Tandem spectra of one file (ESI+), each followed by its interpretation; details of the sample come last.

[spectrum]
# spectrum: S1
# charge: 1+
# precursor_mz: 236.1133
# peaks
75.044   13 <C3H7O2+ (loss of C6H11NO4)>
83.049   6 <C5H7O+ (loss of C4H11NO5)>
84.045   10 <C4H6NO+ (loss of C5H12O5)>
85.029   6 <C4H5O2+ (loss of C5H13NO4)>
87.044   5 <C4H7O2+ (loss of C5H11NO4)>
88.039   6 <C3H6NO2+ (loss of C6H12O4)>
89.023   6 <C3H5O3+ (loss of C6H13NO3)>
97.029   9 <C5H5O2+ (loss of C4H13NO4)>
98.060   17 <C5H8NO+ (loss of C4H10O5)>
99.044   6 <C5H7O2+ (loss of C4H11NO4)>
111.044   10 <C6H7O2+ (loss of C3H11NO4)>
116.071   30 <C5H10NO2+ (loss of C4H8O4)>
118.050   7 <C4H8NO3+ (loss of C5H10O3)>
126.055   35 <C6H8NO2+ (loss of C3H10O4)>
136.062   8
138.055   7 <C7H8NO2+ (loss of C2H10O4)>
140.071   8 <C7H10NO2+ (loss of C2H8O4)>
141.055   8 <C7H9O3+ (loss of C2H9NO3)>
144.066   100 <C6H10NO3+ (loss of C3H8O3)>
146.097   5
154.050   7 <C7H8NO3+ (loss of C2H10O3)>
158.081   13 <C7H12NO3+ (loss of C2H6O3)>
162.076   7 <C6H12NO4+ (loss of C3H6O2)>
168.066   10 <C8H10NO3+ (loss of CH8O3)>
176.071   6
176.092   8 <C7H14NO4+ (loss of C2H4O2)>
176.107   10
186.077   13 <C8H12NO4+ (loss of CH6O2)>
190.086   12
192.102   13
194.102   7 <C7H16NO5+ (loss of C2H2O)>
201.076   8 <C9H13O5+ (loss of H2O + NH3)>
204.087   46 <C8H14NO5+ (loss of CH4O)>
218.083   14
218.101   9
218.118   25
ID: Likely formula C9H17NO6 ([M+H]+, ion C9H18NO6+). RT 1.0 min.
Candidates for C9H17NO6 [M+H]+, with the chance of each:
- Methyl 2-acetamido-2-deoxy-glucopyranoside, COC1OC(CO)C(O)C(O)C1NC(C)=O 0.07
- COC1C(O)C(CO)OC(O)C1NC(C)=O 0.05
- not listed 0.88

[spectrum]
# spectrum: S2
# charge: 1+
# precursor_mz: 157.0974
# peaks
83.049   1
83.086   1
84.045   1
85.029   1
86.060   1
93.070   1
95.049   1
97.029   2 <C5H5O2+ (loss of C2H8N2)>
97.076   37 <C5H9N2+ (loss of C2H4O2)>
98.060   3 <C5H8NO+ (loss of C2H5NO)>
111.044   2 <C6H7O2+ (loss of CH6N2)>
111.081   1
112.076   1
114.055   7 <C5H8NO2+ (loss of C2H5N)>
114.092   1
115.087   2 <C5H11N2O+ (loss of C2H2O)>
116.071   16 <C5H10NO2+ (loss of C2H3N)>
125.023   1
129.103   1
139.040   1
139.076   1
139.087   1
140.071   1
157.097   100 <C7H13N2O2+ precursor>
ID: The ion is C7H13N2O2+. RT 0.9 min.

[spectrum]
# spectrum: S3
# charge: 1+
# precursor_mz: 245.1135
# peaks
79.055   2 <C6H7+ (loss of C4H10N2O5)>
83.049   2 <C5H7O+ (loss of C5H10N2O4)>
84.044   2 <C4H6NO+ (loss of C6H11NO4)>
91.054   2 <C7H7+ (loss of C3H10N2O5)>
93.070   2 <C7H9+ (loss of C3H8N2O5)>
95.049   2 <C6H7O+ (loss of C4H10N2O4)>
97.028   4 <C5H5O2+ (loss of C5H12N2O3)>
99.044   1 <C5H7O2+ (loss of C5H10N2O3)>
101.059   1 <C5H9O2+ (loss of C5H8N2O3)>
102.055   1 <C4H8NO2+ (loss of C6H9NO3)>
109.101   1 <C8H13+ (loss of C2H4N2O5)>
111.044   2 <C6H7O2+ (loss of C4H10N2O3)>
113.034   2 <C4H5N2O2+ (loss of C6H12O3)>
119.085   1 <C9H11+ (loss of CH6N2O5)>
121.100   1 <C9H13+ (loss of CH4N2O5)>
123.080   3 <C8H11O+ (loss of C2H6N2O4)>
128.070   1 <C6H10NO2+ (loss of C4H7NO3)>
137.071   3 <C7H9N2O+ (loss of C3H8O4)>
137.096   2 <C9H13O+ (loss of CH4N2O4)>
138.055   2 <C7H8NO2+ (loss of C3H9NO3)>
140.070   1 <C7H10NO2+ (loss of C3H7NO3)>
144.065   2 <C6H10NO3+ (loss of C4H7NO2)>
146.081   3 <C6H12NO3+ (loss of C4H5NO2)>
147.080   2
165.090   2
168.065   2 <C8H10NO3+ (loss of C2H7NO2)>
181.098   2 <C9H13N2O2+ (loss of CH2O2 + H2O)>
185.093   2 <C8H13N2O3+ (piece *N=C1CC(O)(CO)CC(=N)C1OC)>
186.100   19
199.108   3 <C9H15N2O3+ (loss of CH2O2)>
203.102   4 <C8H15N2O4+ (loss of C2H2O)>
209.094   4
227.083   1
227.102   2
230.090   13 <C9H14N2O5+•>
245.112   100 <C10H17N2O5+ precursor>
ID: C10H16N2O5, seen as [M+H]+; assigned to palythine, COC1C(=N)CC(O)(CO)CC1=NCC(=O)O. RT 0.8 min.
Candidates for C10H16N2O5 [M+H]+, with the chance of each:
- palythine, COC1C(=N)CC(O)(CO)CC1=NCC(=O)O 0.97
- not listed 0.03

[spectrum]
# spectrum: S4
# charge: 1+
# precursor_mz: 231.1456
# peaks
81.070   2
83.049   3 <C5H7O+ (loss of C4H12N4O2)>
84.045   2
88.040   2
90.055   2
93.070   2
95.049   2
98.060   5 <C5H8NO+ (loss of C4H11N3O2)>
107.086   5
109.065   4 <C7H9O+ (loss of C2H10N4O2)>
109.101   11
111.044   3 <C6H7O2+ (loss of C3H12N4O)>
114.103   6 <C5H12N3+ (loss of C4H7NO3)>
115.087   6 <C5H11N2O+ (loss of C4H8N2O2)>
128.071   2
130.050   4 <C5H8NO3+ (loss of C4H11N3)>
131.129   41 <C5H15N4+ (loss of C4H4O3)>
139.087   3 <C7H11N2O+ (loss of C2H8N2O2)>
140.071   7 <C7H10NO2+ (loss of C2H9N3O)>
140.082   2
141.066   5 <C6H9N2O2+ (loss of C3H10N2O)>
151.076   2
151.112   5
153.055   2
157.098   2
171.077   2
171.113   21 <C8H15N2O2+ (loss of CH4N2O)>
172.097   31 <C8H14NO3+ (loss of CH5N3)>
182.093   8 <C8H12N3O2+ (loss of CH7NO)>
186.113   2
189.124   3 <C8H17N2O3+ (loss of CH2N2)>
199.119   63 <C8H15N4O2+ (loss of CH4O)>
213.067   4
213.123   4
214.121   5
231.147   100 <C9H19N4O3+ precursor>
ID: Likely formula C9H18N4O3 ([M+H]+, ion C9H19N4O3+). Class: Carboxylic acids and derivatives. RT 1.0 min.

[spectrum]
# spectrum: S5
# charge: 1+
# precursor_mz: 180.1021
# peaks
85.029   6 <C4H5O2+ (loss of C6H9N)>
91.039   1
96.044   1 <C5H6NO+ (loss of C5H8O)>
97.029   1 <C5H5O2+ (loss of C5H9N)>
99.044   1 <C5H7O2+ (loss of C5H7N)>
103.039   1
112.050   1
120.081   14 <C8H10N+ (loss of C2H4O2)>
121.065   1 <C8H9O+ (loss of C2H5NO)>
121.089   6 <C8H11N+•>
127.039   4
134.027   1
134.060   1
138.057   1
145.050   2
152.071   1 <C8H10NO2+ (loss of C2H4)>
152.107   1 <C9H14NO+ (loss of CO)>
162.055   1
162.091   2 <C10H12NO+ (loss of H2O)>
163.061   1
180.102   100 <C10H14NO2+ precursor>
ID: Formula only (level 4): ion C10H14NO2+; adduct uncertain. RT 0.8 min.

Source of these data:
Source given for the study: Ocean Environmental Samples
Mass spectrometer: Q Exactive
Method: Q Exactive
Data set: 220420 EcoHABMBARI0421 EnvMetabOrbi
MassIVE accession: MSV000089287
